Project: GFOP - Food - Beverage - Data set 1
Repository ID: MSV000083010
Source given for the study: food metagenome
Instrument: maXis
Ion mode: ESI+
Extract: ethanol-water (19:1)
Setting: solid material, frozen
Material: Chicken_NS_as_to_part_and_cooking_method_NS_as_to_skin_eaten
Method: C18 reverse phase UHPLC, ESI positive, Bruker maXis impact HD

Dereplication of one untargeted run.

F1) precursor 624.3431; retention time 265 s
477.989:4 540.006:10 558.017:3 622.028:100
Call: No confident match or formula.

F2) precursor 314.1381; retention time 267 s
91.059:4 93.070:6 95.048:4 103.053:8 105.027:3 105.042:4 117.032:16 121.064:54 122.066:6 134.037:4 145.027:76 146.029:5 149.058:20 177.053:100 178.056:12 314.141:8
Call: Main product ions: 177.053 C10H9O3+, 149.058 C9H9O2+, 145.027 C9H5O2+, 121.064 C8H9O+, 117.032 C8H5O+, 103.053 C8H7+. [M+H]+, C18H19NO4, c1cc(CCNC(=O)C=Cc2ccc(O)c(OC)c2)ccc1O, feruloyltyramine [level 2] Regioisomers cannot be ruled out by MS2. Compound class: Benzenoids > Phenols.

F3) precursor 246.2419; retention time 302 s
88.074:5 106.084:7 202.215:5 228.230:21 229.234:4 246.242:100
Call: Main product ions: 228.230 C14H30NO+, 202.215 C12H28NO+. Ion formula C14H32NO2+; adduct and structure open.

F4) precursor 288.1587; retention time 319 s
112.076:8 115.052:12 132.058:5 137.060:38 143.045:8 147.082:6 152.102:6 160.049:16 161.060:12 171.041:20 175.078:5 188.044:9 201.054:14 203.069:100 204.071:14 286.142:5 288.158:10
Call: Peaks explained: 203.069 C12H11O3+, 201.054 C12H9O3+, 161.060 C10H9O2+, 137.060 C8H9O2+, 115.052 C9H7+, 112.076 C6H10NO+. Ion formula C17H22NO3+; adduct and structure open. Class: Phenols.

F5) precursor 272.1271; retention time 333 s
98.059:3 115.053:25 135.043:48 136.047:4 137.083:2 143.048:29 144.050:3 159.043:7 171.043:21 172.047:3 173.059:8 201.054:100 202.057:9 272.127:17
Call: Assigned ions: 201.054 C12H9O3+, 143.048 C10H7O+, 135.043 C8H7O2+, 115.053 C9H7+. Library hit: Piperyline; C16H17NO3; [M+H]+; c1(C=CC=CC(=O)N2CCCC2)ccc2c(c1)OCO2. Isomers are not excluded. Belongs to Organoheterocyclic compounds / Benzodioxoles.

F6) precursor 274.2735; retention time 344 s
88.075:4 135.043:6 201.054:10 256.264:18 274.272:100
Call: Ion formula C16H36NO2+; adduct and structure open.
Possible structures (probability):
- Palmitic acid, CCCCCCCCCCCCCCCC(=O)O as [M+NH4]+: 0.10
- Lauryldiethanolamine, CCCCCCCCCCCCN(CCO)CCO as [M+H]+: 0.06
- none of these: 0.84

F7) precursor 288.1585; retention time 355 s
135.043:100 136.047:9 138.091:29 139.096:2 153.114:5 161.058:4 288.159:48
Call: Peaks explained: 161.058 C10H9O2+, 138.091 C8H12NO+, 135.043 C8H7O2+. [M+H]+ of Piperanine (C17H21NO3); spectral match. O=C(C=CCCc1ccc2c(c1)OCO2)N1CCCCC1 Regioisomers cannot be ruled out by MS2. Belongs to Organoheterocyclic compounds > Benzodioxoles.

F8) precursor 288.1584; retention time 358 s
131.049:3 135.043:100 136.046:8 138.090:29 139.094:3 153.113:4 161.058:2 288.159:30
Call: Characteristic ions: 135.043 methylenedioxybenzyl or methoxybenzoyl. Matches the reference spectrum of Piperanine. Formula C17H21NO3, ion [M+H]+, structure N1(C(=O)C=CCCc2ccc3c(c2)OCO3)CCCCC1. Class: Organoheterocyclic compounds / Benzodioxoles.

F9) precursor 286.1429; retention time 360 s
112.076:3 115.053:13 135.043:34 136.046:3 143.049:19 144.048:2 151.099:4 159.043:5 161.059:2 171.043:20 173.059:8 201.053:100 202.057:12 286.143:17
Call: Neutral losses: C5H11N (piperidine) to 201.053. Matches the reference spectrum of Piperine. Formula C17H19NO3, ion [M+H]+, structure O=C(C=CC=Cc1ccc2c(c1)OCO2)N1CCCCC1. Compound class: Alkaloids and derivatives.

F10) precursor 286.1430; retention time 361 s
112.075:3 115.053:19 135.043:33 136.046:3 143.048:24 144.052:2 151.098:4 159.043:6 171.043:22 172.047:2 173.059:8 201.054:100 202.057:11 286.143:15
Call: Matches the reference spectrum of Piperine. Formula C17H19NO3, ion [M+H]+, structure C(C=CC(=O)N1CCCCC1)=Cc1ccc2c(c1)OCO2. (Alkaloids and derivatives)

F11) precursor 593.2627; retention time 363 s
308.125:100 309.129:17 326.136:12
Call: Ion formula C34H38N2NaO6+; adduct and structure open.

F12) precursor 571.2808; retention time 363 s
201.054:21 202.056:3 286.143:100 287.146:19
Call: Main product ions: 286.143 C17H20NO3+, 201.054 C12H9O3+. Ion formula C34H39N2O6+; adduct and structure open. Class: Benzodioxoles.

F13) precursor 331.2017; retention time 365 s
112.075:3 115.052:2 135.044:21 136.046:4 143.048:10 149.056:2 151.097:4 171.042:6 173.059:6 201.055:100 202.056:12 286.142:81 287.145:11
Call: Assigned ions: 286.142 C17H20NO3+, 201.055 C12H9O3+, 173.059 C11H9O2+, 171.042 C11H7O2+, 143.048 C10H7O+, 135.044 C8H7O2+. Likely formula C19H26N2O3 ([M+H]+, ion C19H27N2O3+). Class: Benzodioxoles.

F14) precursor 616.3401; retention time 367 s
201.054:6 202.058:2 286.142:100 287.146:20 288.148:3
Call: No annotation.

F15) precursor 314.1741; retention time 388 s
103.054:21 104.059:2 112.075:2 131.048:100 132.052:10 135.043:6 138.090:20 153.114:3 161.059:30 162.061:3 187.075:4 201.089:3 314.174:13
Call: Assigned ions: 161.059 C10H9O2+, 138.090 C8H12NO+, 131.048 C9H7O+, 103.054 C8H7+. Ion formula C19H24NO3+; adduct and structure open. Class: Benzodioxoles.

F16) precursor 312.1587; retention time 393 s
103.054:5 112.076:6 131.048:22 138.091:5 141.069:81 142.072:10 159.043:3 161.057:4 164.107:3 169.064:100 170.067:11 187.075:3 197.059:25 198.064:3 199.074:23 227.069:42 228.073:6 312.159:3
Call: Assigned ions: 227.069 C14H11O3+, 197.059 C13H9O2+, 169.064 C12H9O+, 141.069 C11H9+. Ion formula C19H22NO3+; adduct and structure open. Class: Benzodioxoles.

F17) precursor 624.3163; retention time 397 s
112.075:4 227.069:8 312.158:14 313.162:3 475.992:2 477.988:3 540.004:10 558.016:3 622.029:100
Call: Unknown.

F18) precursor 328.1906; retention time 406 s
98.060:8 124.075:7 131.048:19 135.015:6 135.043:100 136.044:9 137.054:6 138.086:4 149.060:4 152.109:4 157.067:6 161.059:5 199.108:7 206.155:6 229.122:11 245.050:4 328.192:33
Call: Fragments: 229.122 C15H17O2+, 161.059 C10H9O2+, 135.043 C8H7O2+, 131.048 C9H7O+, 124.075 C7H10NO+, 98.060 C5H8NO+. Ion formula C20H26NO3+; adduct and structure open. Class: Benzodioxoles.

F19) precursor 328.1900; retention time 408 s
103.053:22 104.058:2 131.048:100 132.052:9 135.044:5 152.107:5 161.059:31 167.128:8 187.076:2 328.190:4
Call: Assigned ions: 161.059 C10H9O2+, 152.107 C9H14NO+, 131.048 C9H7O+, 103.053 C8H7+. Ion formula C20H26NO3+; adduct and structure open. Class: Benzodioxoles.

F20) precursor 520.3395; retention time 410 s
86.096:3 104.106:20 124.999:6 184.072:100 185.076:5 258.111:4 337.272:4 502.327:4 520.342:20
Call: Fragments are those of a lysophosphatidylcholine. Mass fits LPC 18:2, C26H50NO7P, as [M+H]+. Double-bond position and branching are not determined.
